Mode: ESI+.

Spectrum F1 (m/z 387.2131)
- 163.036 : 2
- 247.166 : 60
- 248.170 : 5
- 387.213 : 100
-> Likely formula C21H32O5 ([M+Na]+, ion C21H32NaO5+). Retention time: 4.5 min.
Peak formulas, by exact mass: 247.166 C14H24NaO2+; 387.213 C21H32NaO5+ precursor
Chance of each structure for C21H32O5 [M+Na]+: Talarolutin B, CC1CC(=O)C2=C(O1)OC1(C)CCC3C(C)(C)C(O)CC(O)C3(C)C1C2, p=0.22; Tricycloalternarene 6a, CC(CCC(O)C(C)(C)O)C1=CCC2(C)OC3=C(CC12)C(=O)CCC3O, p=0.11; Tricycloalternarene E, CC(CO)CCCC(C)C1=CCC2(C)OC3=C(CC12O)C(=O)C(O)CC3, p=0.11; Tricycloalternarene 6b, CC(CCC(O)C(C)(C)O)C1=CCC2(C)OC3=C(CC12)C(=O)C(O)CC3, p=0.08; none of these, p=0.48

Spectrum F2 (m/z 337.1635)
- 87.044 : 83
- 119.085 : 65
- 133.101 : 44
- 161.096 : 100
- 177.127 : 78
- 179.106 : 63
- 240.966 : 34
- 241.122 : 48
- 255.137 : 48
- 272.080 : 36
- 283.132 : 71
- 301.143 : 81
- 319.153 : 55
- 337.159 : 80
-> Likely formula C18H24O6 ([M+H]+, ion C18H25O6+). Retention time: 4.2 min.
Peak formulas, by exact mass: 87.044 C4H7O2+; 119.085 C9H11+; 133.101 C10H13+; 161.096 C11H13O+; 177.127 C12H17O+; 179.106 C11H15O2+; 241.122 C16H17O2+ loss of C2H8O4; 255.137 C17H19O2+ loss of CH6O4; 283.132 C18H19O3+ loss of 3 H2O; 301.143 C18H21O4+ loss of 2 H2O; 319.153 C18H23O5+ loss of H2O
Chance of each structure for C18H24O6 [M+H]+: Dihydrotetrodecamycin, CC1OC(=O)C2=C1OC1C(O)C3(O)CCCCC3C(C)(C2=O)C1C, p=0.05; CC(CCC(=O)O)C1=CCC2(C)OC3=C(CC12)C(=O)C(O)CC3O (in silico), p=0.03; none of these, p=0.92

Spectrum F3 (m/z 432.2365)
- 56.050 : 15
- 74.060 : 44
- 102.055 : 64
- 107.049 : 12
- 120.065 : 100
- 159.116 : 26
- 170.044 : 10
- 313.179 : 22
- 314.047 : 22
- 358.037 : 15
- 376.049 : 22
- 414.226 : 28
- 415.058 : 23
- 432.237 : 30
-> Best ion formula, uncertain: C24H34NO6+. Retention time: 4.5 min.
Peak formulas, by exact mass: 56.050 C3H6N+; 74.060 C3H8NO+; 102.055 C4H8NO2+; 107.049 C7H7O+; 120.065 C4H10NO3+; 159.116 C12H15+; 170.044 C7H8NO4+; 313.179 C20H25O3+; 414.226 C24H32NO5+ loss of H2O; 432.237 C24H34NO6+ precursor

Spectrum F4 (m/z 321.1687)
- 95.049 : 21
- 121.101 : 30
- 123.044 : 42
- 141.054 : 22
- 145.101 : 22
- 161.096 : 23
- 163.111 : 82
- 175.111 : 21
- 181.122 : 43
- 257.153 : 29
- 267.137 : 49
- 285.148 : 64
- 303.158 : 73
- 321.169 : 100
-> Likely formula C18H24O5 ([M+H]+, ion C18H25O5+). Retention time: 4.6 min.
Peak formulas, by exact mass: 95.049 C6H7O+; 121.101 C9H13+; 123.044 C7H7O2+; 141.054 C7H9O3+; 145.101 C11H13+; 161.096 C11H13O+; 163.111 C11H15O+; 175.111 C12H15O+; 181.122 C11H17O2+; 257.153 C17H21O2+ loss of CH2O2 + H2O; 267.137 C18H19O2+ loss of 3 H2O; 285.148 C18H21O3+ loss of 2 H2O; 303.158 C18H23O4+ loss of H2O; 321.169 C18H25O5+ precursor
Chance of each structure for C18H24O5 [M+H]+: CC12CCC3C(CCC4(O)C(O)C(=O)C=CC34O)C1CCC2=O, p=0.04; Tricycloalternarene L, CC(CCC(=O)O)C1=CCC2(C)OC3=C(CC12)C(=O)CCC3O, p=0.03; Tricycloalternarene a, CC(CCC(=O)O)C1=CCC2(C)OC3=C(CC12)C(=O)C(O)CC3, p=0.03; none of these, p=0.90

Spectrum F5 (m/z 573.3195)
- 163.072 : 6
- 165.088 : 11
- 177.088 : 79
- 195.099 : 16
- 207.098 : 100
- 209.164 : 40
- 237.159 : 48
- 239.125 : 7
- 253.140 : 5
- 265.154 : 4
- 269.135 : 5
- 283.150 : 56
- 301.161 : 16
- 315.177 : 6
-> Not annotated. Retention time: 4.2 min.

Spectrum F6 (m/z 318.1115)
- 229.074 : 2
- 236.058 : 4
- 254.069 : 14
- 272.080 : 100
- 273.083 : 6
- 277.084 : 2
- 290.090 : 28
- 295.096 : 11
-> Unassigned. Retention time: 4.1 min.

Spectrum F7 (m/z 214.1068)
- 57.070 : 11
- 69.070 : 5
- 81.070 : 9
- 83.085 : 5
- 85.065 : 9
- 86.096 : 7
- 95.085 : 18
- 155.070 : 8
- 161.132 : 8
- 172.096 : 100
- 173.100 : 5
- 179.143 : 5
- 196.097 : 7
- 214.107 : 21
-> Composition C10H16NO4+; not identified further. Retention time: 4.5 min.
Peak formulas, by exact mass: 57.070 C4H9+; 69.070 C5H9+; 81.070 C6H9+; 83.085 C6H11+; 85.065 C5H9O+; 86.096 C5H12N+; 95.085 C7H11+; 155.070 C8H11O3+ loss of C2H5NO; 172.096 C8H14NO3+ loss of C2H2O; 196.097 C10H14NO3+ loss of H2O; 214.107 C10H16NO4+ precursor

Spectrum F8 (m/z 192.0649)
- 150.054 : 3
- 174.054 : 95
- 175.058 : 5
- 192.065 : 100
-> Composition C10H10NO3+; not identified further. Retention time: 4.1 min.
Peak formulas, by exact mass: 174.054 C10H8NO2+ loss of H2O; 192.065 C10H10NO3+ precursor

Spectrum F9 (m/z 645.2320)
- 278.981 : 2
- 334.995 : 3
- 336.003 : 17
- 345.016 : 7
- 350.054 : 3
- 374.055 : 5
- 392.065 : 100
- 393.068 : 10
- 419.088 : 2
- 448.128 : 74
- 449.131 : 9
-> No confident match or formula. Retention time: 4.5 min.

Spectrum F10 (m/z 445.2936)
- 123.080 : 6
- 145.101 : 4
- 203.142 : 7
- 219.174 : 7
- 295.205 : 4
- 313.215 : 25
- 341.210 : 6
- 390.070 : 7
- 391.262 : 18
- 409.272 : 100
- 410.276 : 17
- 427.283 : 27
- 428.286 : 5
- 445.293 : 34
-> Composition C27H41O5+; not identified further. Retention time: 4.6 min.
Peak formulas, by exact mass: 123.080 C8H11O+; 145.101 C11H13+; 203.142 C14H19O+; 219.174 C15H23O+; 295.205 C21H27O+; 313.215 C21H29O2+; 341.210 C22H29O3+; 391.262 C27H35O2+ loss of 3 H2O; 409.272 C27H37O3+ loss of 2 H2O; 427.283 C27H39O4+ loss of H2O; 445.293 C27H41O5+ precursor

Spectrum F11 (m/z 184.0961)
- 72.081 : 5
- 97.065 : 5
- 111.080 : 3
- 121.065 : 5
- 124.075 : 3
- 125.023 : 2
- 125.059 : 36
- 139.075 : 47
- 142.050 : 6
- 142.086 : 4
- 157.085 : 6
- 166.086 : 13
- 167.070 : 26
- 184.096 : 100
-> Likely formula C9H13NO3 ([M+H]+, ion C9H14NO3+). Retention time: 4.0 min.
Peak formulas, by exact mass: 72.081 C4H10N+; 97.065 C6H9O+ loss of C3H5NO2; 111.080 C7H11O+ loss of C2H3NO2; 121.065 C8H9O+ loss of CH5NO2; 124.075 C7H10NO+ loss of C2H4O2; 125.023 C6H5O3+ loss of C3H9N; 125.059 C7H9O2+ loss of C2H5NO; 139.075 C8H11O2+ loss of CH3NO; 142.050 C6H8NO3+ loss of C3H6; 142.086 C7H12NO2+ loss of C2H2O; 157.085 C8H13O3+ loss of HCN; 166.086 C9H12NO2+ loss of H2O; 167.070 C9H11O3+ loss of NH3; 184.096 C9H14NO3+ precursor
Chance of each structure for C9H13NO3 [M+H]+: 3-Aipta, CC(=O)C1=C(O)C(C(C)C)NC1=O, p=0.15; none of these, p=0.85

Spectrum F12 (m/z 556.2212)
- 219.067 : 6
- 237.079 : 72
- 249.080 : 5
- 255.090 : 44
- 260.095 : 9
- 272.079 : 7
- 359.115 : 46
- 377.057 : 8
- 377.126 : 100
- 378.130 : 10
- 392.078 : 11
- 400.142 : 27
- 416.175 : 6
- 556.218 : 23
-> Unknown. Retention time: 4.6 min.

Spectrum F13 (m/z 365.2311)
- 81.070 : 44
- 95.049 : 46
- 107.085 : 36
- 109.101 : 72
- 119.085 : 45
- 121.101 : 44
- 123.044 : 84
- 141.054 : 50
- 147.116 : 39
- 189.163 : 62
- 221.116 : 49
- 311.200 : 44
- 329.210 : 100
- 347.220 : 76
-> Composition C21H33O5+; not identified further. Retention time: 4.0 min.
Peak formulas, by exact mass: 81.070 C6H9+; 95.049 C6H7O+; 107.085 C8H11+; 109.101 C8H13+; 119.085 C9H11+; 121.101 C9H13+; 123.044 C7H7O2+; 141.054 C7H9O3+; 147.116 C11H15+; 189.163 C14H21+; 221.116 C13H17O3+; 311.200 C21H27O2+ loss of 3 H2O; 329.210 C21H29O3+ loss of 2 H2O; 347.220 C21H31O4+ loss of H2O

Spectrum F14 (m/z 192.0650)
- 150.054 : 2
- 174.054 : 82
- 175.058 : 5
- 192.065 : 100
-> Composition C10H10NO3+; not identified further. Retention time: 4.4 min.
Peak formulas, by exact mass: 174.054 C10H8NO2+ loss of H2O; 192.065 C10H10NO3+ precursor

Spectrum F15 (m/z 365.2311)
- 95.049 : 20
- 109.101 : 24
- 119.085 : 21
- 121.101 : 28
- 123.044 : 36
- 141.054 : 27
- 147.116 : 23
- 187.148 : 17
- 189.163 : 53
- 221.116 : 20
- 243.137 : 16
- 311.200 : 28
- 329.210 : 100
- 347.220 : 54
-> Composition C21H33O5+; not identified further. Retention time: 4.5 min.
Peak formulas, by exact mass: 95.049 C6H7O+; 109.101 C8H13+; 119.085 C9H11+; 121.101 C9H13+; 123.044 C7H7O2+; 141.054 C7H9O3+; 147.116 C11H15+; 187.148 C14H19+; 189.163 C14H21+; 221.116 C13H17O3+; 311.200 C21H27O2+ loss of 3 H2O; 329.210 C21H29O3+ loss of 2 H2O; 347.220 C21H31O4+ loss of H2O

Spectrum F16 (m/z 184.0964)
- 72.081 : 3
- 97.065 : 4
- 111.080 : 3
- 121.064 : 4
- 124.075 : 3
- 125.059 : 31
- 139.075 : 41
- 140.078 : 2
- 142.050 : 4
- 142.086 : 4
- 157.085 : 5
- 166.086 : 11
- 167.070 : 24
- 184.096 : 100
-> Likely formula C9H13NO3 ([M+H]+, ion C9H14NO3+). Retention time: 4.2 min.
Peak formulas, by exact mass: 72.081 C4H10N+; 97.065 C6H9O+ loss of C3H5NO2; 111.080 C7H11O+ loss of C2H3NO2; 121.064 C8H9O+ loss of CH5NO2; 124.075 C7H10NO+ loss of C2H4O2; 125.059 C7H9O2+ loss of C2H5NO; 139.075 C8H11O2+ loss of CH3NO; 142.050 C6H8NO3+ loss of C3H6; 142.086 C7H12NO2+ loss of C2H2O; 157.085 C8H13O3+ loss of HCN; 166.086 C9H12NO2+ loss of H2O; 167.070 C9H11O3+ loss of NH3; 184.096 C9H14NO3+ precursor
Chance of each structure for C9H13NO3 [M+H]+: 3-Aipta, CC(=O)C1=C(O)C(C(C)C)NC1=O, p=0.15; none of these, p=0.85

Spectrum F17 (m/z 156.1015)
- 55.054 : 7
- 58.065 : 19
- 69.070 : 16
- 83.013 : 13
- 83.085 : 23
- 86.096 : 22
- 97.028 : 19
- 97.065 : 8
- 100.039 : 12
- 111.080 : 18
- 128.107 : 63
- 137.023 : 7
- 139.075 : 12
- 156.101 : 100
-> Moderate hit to Bemegride, CCC1(C)CC(=O)NC(=O)C1; C8H13NO2 as [M+H]+. The formula is firmer than the structure. Retention time: 4.2 min.
Peak formulas, by exact mass: 55.054 C4H7+; 69.070 C5H9+ loss of C3H5NO2; 83.085 C6H11+ loss of C2H3NO2; 86.096 C5H12N+ loss of C3H2O2; 97.065 C6H9O+ loss of C2H5NO; 111.080 C7H11O+ loss of CH3NO; 128.107 C7H14NO+ loss of CO; 139.075 C8H11O2+ loss of NH3; 156.101 C8H14NO2+ precursor

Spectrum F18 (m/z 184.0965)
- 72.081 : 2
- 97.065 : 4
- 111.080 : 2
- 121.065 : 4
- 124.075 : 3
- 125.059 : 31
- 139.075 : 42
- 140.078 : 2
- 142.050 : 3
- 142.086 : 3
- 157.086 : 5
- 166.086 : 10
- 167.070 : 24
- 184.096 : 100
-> Likely formula C9H13NO3 ([M+H]+, ion C9H14NO3+). Retention time: 4.3 min.
Peak formulas, by exact mass: 72.081 C4H10N+; 97.065 C6H9O+ loss of C3H5NO2; 111.080 C7H11O+ loss of C2H3NO2; 121.065 C8H9O+ loss of CH5NO2; 124.075 C7H10NO+ loss of C2H4O2; 125.059 C7H9O2+ loss of C2H5NO; 139.075 C8H11O2+ loss of CH3NO; 142.050 C6H8NO3+ loss of C3H6; 142.086 C7H12NO2+ loss of C2H2O; 157.086 C8H13O3+ loss of HCN; 166.086 C9H12NO2+ loss of H2O; 167.070 C9H11O3+ loss of NH3; 184.096 C9H14NO3+ precursor
Chance of each structure for C9H13NO3 [M+H]+: 3-Aipta, CC(=O)C1=C(O)C(C(C)C)NC1=O, p=0.15; none of these, p=0.85

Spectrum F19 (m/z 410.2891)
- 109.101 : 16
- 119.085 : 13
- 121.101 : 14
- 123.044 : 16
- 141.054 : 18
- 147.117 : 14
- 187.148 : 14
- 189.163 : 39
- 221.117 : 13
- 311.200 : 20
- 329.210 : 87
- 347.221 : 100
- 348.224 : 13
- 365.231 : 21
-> Likely formula C23H36O5 ([M+NH4]+, ion C23H40NO5+). Class: Prenol lipids. Retention time: 4.5 min.
Peak formulas, by exact mass: 109.101 C8H13+; 119.085 C9H11+; 121.101 C9H13+; 123.044 C7H7O2+; 141.054 C7H9O3+; 147.117 C11H15+; 187.148 C14H19+; 189.163 C14H21+; 221.117 C13H17O3+; 311.200 C21H27O2+ loss of C2H13NO3; 329.210 C21H29O3+ loss of C2H11NO2; 347.221 C21H31O4+ loss of C2H9NO; 365.231 C21H33O5+ loss of C2H7N

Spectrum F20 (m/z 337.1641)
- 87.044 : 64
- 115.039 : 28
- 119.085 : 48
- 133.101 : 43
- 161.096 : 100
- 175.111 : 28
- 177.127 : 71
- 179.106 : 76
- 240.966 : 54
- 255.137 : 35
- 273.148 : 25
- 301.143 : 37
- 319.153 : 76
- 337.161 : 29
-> Likely formula C18H24O6 ([M+H]+, ion C18H25O6+). Retention time: 4.4 min.
Peak formulas, by exact mass: 87.044 C4H7O2+; 115.039 C5H7O3+; 119.085 C9H11+; 133.101 C10H13+; 161.096 C11H13O+; 175.111 C12H15O+; 177.127 C12H17O+; 179.106 C11H15O2+; 255.137 C17H19O2+ loss of CH6O4; 273.148 C17H21O3+ loss of CH2O2 + H2O; 301.143 C18H21O4+ loss of 2 H2O; 319.153 C18H23O5+ loss of H2O; 337.161 C18H25O6+ precursor
Chance of each structure for C18H24O6 [M+H]+: Dihydrotetrodecamycin, CC1OC(=O)C2=C1OC1C(O)C3(O)CCCCC3C(C)(C2=O)C1C, p=0.05; CC(CCC(=O)O)C1=CCC2(C)OC3=C(CC12)C(=O)C(O)CC3O (in silico), p=0.03; none of these, p=0.92

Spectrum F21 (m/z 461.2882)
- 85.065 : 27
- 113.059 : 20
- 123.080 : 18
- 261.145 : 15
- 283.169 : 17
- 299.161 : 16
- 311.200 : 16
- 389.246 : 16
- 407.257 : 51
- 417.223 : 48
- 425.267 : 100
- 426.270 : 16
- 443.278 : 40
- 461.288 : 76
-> Composition C27H41O6+; not identified further. Retention time: 4.5 min.
Peak formulas, by exact mass: 85.065 C5H9O+; 113.059 C6H9O2+; 123.080 C8H11O+; 283.169 C19H23O2+; 311.200 C21H27O2+; 389.246 C27H33O2+ loss of H8O4; 407.257 C27H35O3+ loss of 3 H2O; 425.267 C27H37O4+ loss of 2 H2O; 443.278 C27H39O5+ loss of H2O; 461.288 C27H41O6+ precursor

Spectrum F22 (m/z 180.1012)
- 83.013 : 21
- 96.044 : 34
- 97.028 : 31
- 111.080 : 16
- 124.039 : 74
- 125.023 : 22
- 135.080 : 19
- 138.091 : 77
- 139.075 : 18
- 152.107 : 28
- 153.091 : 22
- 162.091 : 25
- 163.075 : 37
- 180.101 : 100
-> Best ion formula, uncertain: C10H14NO2+. Retention time: 3.9 min.
Peak formulas, by exact mass: 83.013 C4H3O2+ loss of C6H11N; 96.044 C5H6NO+ loss of C5H8O; 97.028 C5H5O2+ loss of C5H9N; 111.080 C7H11O+ loss of C3H3NO; 124.039 C6H6NO2+ loss of C4H8; 135.080 C9H11O+ loss of CH3NO; 138.091 C8H12NO+ loss of C2H2O; 139.075 C8H11O2+ loss of C2H3N; 152.107 C9H14NO+ loss of CO; 153.091 C9H13O2+ loss of HCN; 162.091 C10H12NO+ loss of H2O; 163.075 C10H11O2+ loss of NH3; 180.101 C10H14NO2+ precursor

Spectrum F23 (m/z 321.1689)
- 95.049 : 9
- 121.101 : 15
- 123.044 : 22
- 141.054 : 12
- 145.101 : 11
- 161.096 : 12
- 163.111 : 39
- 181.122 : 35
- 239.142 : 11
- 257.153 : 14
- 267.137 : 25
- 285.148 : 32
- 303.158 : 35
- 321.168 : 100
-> Likely formula C18H24O5 ([M+H]+, ion C18H25O5+). Retention time: 4.2 min.
Peak formulas, by exact mass: 95.049 C6H7O+; 121.101 C9H13+; 123.044 C7H7O2+; 141.054 C7H9O3+; 145.101 C11H13+; 161.096 C11H13O+; 163.111 C11H15O+; 181.122 C11H17O2+; 239.142 C17H19O+ loss of CH6O4; 257.153 C17H21O2+ loss of CH2O2 + H2O; 267.137 C18H19O2+ loss of 3 H2O; 285.148 C18H21O3+ loss of 2 H2O; 303.158 C18H23O4+ loss of H2O; 321.168 C18H25O5+ precursor
Chance of each structure for C18H24O5 [M+H]+: CC12CCC3C(CCC4(O)C(O)C(=O)C=CC34O)C1CCC2=O, p=0.04; Tricycloalternarene L, CC(CCC(=O)O)C1=CCC2(C)OC3=C(CC12)C(=O)CCC3O, p=0.03; Tricycloalternarene a, CC(CCC(=O)O)C1=CCC2(C)OC3=C(CC12)C(=O)C(O)CC3, p=0.03; none of these, p=0.90

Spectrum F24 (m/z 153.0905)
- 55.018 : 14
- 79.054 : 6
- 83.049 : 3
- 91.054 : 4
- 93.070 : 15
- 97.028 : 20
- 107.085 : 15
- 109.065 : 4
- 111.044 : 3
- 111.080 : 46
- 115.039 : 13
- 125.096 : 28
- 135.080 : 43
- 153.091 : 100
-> Composition C9H13O2+; not identified further. Retention time: 4.1 min.
Peak formulas, by exact mass: 55.018 C3H3O+ loss of C6H10O; 79.054 C6H7+ loss of C3H6O2; 83.049 C5H7O+ loss of C4H6O; 91.054 C7H7+ loss of C2H6O2; 93.070 C7H9+ loss of C2H4O2; 97.028 C5H5O2+ loss of C4H8; 107.085 C8H11+ loss of CH2O2; 109.065 C7H9O+ loss of C2H4O; 111.044 C6H7O2+ loss of C3H6; 111.080 C7H11O+ loss of C2H2O; 125.096 C8H13O+ loss of CO; 135.080 C9H11O+ loss of H2O; 153.091 C9H13O2+ precursor

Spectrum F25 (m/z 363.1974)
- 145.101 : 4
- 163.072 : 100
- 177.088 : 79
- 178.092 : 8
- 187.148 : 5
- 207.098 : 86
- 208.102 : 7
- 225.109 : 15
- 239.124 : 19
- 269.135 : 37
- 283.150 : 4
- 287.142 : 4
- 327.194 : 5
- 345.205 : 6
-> Likely formula C13H26N6O6 ([M+H]+, ion C13H27N6O6+). Class: Organonitrogen compounds. Retention time: 4.4 min.
Peak formulas, by exact mass: 163.072 C6H7N6+; 177.088 C7H9N6+; 269.135 C10H17N6O3+ loss of C3H10O3; 283.150 C11H19N6O3+ loss of C2H8O3
Chance of each structure for C13H26N6O6 [M+H]+: COCN(CO)c1nc(N(CO)COC)nc(N(COC)COC)n1, p=0.46; COCN(COC)c1nc(N(CO)CO)nc(N(COC)COC)n1, p=0.23; none of these, p=0.31

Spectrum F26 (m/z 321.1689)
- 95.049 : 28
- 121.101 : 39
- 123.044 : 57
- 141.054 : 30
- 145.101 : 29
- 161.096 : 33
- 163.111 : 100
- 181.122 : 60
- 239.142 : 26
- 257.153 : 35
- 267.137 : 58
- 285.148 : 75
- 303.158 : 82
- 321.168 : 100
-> Likely formula C18H24O5 ([M+H]+, ion C18H25O5+). Retention time: 4.0 min.
Peak formulas, by exact mass: 95.049 C6H7O+; 121.101 C9H13+; 123.044 C7H7O2+; 141.054 C7H9O3+; 145.101 C11H13+; 161.096 C11H13O+; 163.111 C11H15O+; 181.122 C11H17O2+; 239.142 C17H19O+ loss of CH6O4; 257.153 C17H21O2+ loss of CH2O2 + H2O; 267.137 C18H19O2+ loss of 3 H2O; 285.148 C18H21O3+ loss of 2 H2O; 303.158 C18H23O4+ loss of H2O; 321.168 C18H25O5+ precursor
Chance of each structure for C18H24O5 [M+H]+: CC12CCC3C(CCC4(O)C(O)C(=O)C=CC34O)C1CCC2=O, p=0.04; Tricycloalternarene L, CC(CCC(=O)O)C1=CCC2(C)OC3=C(CC12)C(=O)CCC3O, p=0.03; Tricycloalternarene a, CC(CCC(=O)O)C1=CCC2(C)OC3=C(CC12)C(=O)C(O)CC3, p=0.03; none of these, p=0.90

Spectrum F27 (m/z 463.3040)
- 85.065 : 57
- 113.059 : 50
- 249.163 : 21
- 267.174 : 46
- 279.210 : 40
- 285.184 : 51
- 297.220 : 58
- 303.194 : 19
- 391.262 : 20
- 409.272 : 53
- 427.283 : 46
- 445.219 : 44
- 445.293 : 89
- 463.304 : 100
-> Composition C27H43O6+; not identified further. Class: Steroids and steroid derivatives. Retention time: 4.5 min.
Peak formulas, by exact mass: 85.065 C5H9O+; 113.059 C6H9O2+; 249.163 C19H21+; 285.184 C19H25O2+; 297.220 C21H29O+; 391.262 C27H35O2+ loss of H8O4; 409.272 C27H37O3+ loss of 3 H2O; 427.283 C27H39O4+ loss of 2 H2O; 445.293 C27H41O5+ loss of H2O; 463.304 C27H43O6+ precursor

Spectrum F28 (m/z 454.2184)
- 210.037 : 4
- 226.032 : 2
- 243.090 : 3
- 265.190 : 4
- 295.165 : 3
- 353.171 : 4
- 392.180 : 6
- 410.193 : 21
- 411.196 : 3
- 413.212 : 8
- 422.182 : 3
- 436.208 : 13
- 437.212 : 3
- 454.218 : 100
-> Likely formula C24H33NO6 ([M+Na]+, ion C24H33NNaO6+). Retention time: 4.5 min.
Peak formulas, by exact mass: 210.037 C7H9NNaO5+; 226.032 C7H9NNaO6+; 353.171 C20H26NaO4+; 410.193 C22H29NNaO5+ loss of C2H4O; 436.208 C24H31NNaO5+ loss of H2O; 454.218 C24H33NNaO6+ precursor

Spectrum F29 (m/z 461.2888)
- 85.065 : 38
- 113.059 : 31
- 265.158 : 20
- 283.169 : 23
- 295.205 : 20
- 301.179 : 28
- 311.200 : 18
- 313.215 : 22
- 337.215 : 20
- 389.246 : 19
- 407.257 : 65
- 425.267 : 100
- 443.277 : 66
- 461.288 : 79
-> Composition C27H41O6+; not identified further. Retention time: 4.3 min.
Peak formulas, by exact mass: 85.065 C5H9O+; 113.059 C6H9O2+; 283.169 C19H23O2+; 295.205 C21H27O+; 301.179 C19H25O3+; 311.200 C21H27O2+; 313.215 C21H29O2+; 389.246 C27H33O2+ loss of H8O4; 407.257 C27H35O3+ loss of 3 H2O; 425.267 C27H37O4+ loss of 2 H2O; 443.277 C27H39O5+ loss of H2O; 461.288 C27H41O6+ precursor

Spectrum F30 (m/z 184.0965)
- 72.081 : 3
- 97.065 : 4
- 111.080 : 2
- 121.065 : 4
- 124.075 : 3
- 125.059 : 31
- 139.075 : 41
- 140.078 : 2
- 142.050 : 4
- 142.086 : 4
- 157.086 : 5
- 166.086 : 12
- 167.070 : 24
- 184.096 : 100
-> Likely formula C9H13NO3 ([M+H]+, ion C9H14NO3+). Retention time: 4.5 min.
Peak formulas, by exact mass: 72.081 C4H10N+; 97.065 C6H9O+ loss of C3H5NO2; 111.080 C7H11O+ loss of C2H3NO2; 121.065 C8H9O+ loss of CH5NO2; 124.075 C7H10NO+ loss of C2H4O2; 125.059 C7H9O2+ loss of C2H5NO; 139.075 C8H11O2+ loss of CH3NO; 142.050 C6H8NO3+ loss of C3H6; 142.086 C7H12NO2+ loss of C2H2O; 157.086 C8H13O3+ loss of HCN; 166.086 C9H12NO2+ loss of H2O; 167.070 C9H11O3+ loss of NH3; 184.096 C9H14NO3+ precursor
Chance of each structure for C9H13NO3 [M+H]+: 3-Aipta, CC(=O)C1=C(O)C(C(C)C)NC1=O, p=0.15; none of these, p=0.85

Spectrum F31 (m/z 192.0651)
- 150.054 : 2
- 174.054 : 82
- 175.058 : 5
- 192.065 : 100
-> Composition C10H10NO3+; not identified further. Retention time: 4.2 min.
Peak formulas, by exact mass: 174.054 C10H8NO2+ loss of H2O; 192.065 C10H10NO3+ precursor

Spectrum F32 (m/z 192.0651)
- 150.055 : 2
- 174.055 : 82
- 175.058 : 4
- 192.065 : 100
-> Composition C10H10NO3+; not identified further. Retention time: 4.6 min.
Peak formulas, by exact mass: 174.055 C10H8NO2+ loss of H2O; 192.065 C10H10NO3+ precursor

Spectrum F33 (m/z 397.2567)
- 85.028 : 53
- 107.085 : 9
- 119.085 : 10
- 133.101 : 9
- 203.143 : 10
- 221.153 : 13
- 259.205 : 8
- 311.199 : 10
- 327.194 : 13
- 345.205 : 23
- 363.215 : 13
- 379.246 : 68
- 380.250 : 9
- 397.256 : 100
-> Composition C22H37O6+; not identified further. Retention time: 4.6 min.
Peak formulas, by exact mass: 85.028 C4H5O2+; 107.085 C8H11+; 119.085 C9H11+; 133.101 C10H13+; 203.143 C14H19O+; 221.153 C14H21O2+; 259.205 C18H27O+; 311.199 C21H27O2+ loss of CH10O4; 327.194 C21H27O3+ loss of CH10O3; 345.205 C21H29O4+ loss of CH8O2; 363.215 C21H31O5+ loss of CH6O; 379.246 C22H35O5+ loss of H2O; 397.256 C22H37O6+ precursor

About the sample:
Sample origin: Alternaria
Acquired on: Q Exactive
Run details: time: 3 weeks; extract: ethyl acetate; material: fungal culture extract; method: C18 reverse phase, positive ESI, Q Exactive
Title: Chemical and Genetic Fungal Diversity
Tags: LCMS, ALTERNARIA
